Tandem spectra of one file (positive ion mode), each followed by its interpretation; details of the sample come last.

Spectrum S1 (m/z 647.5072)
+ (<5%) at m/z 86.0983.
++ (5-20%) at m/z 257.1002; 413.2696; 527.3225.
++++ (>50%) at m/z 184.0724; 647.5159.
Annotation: Lipid: SM 30:1;O2 (C35H71N2O6P, [M+H]+). Elutes at 4.4 min.
Assigned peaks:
  184.0724 C5H15NO4P+
  647.5159 C35H72N2O6P+ (precursor)

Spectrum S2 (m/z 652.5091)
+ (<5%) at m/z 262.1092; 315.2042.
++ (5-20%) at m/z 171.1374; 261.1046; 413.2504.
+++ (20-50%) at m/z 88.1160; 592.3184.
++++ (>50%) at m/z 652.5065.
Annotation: Unknown. Elutes at 4.4 min.

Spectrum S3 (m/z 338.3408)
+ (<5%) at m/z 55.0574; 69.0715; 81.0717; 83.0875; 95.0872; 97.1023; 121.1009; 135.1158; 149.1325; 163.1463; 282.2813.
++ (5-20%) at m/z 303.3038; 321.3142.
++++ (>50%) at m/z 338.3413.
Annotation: Ion formula C22H44NO+; adduct and structure open. Elutes at 4.4 min.
Assigned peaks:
  121.1009 C9H13+
  135.1158 C10H15+
  149.1325 C11H17+ loss of C11H27NO
  303.3038 C22H39+ loss of H2O + NH3
  321.3142 C22H41O+ loss of NH3
  338.3413 C22H44NO+ (precursor)

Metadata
Organism: Homo sapiens
Material: subcutaneous adipose tissue
Treatment: before acute exercise
Method: QTOF positive mode
Title: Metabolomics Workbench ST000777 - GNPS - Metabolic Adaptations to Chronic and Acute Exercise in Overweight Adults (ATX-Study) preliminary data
Tags: Metabolomics Workbench, ST000777, MS analysis
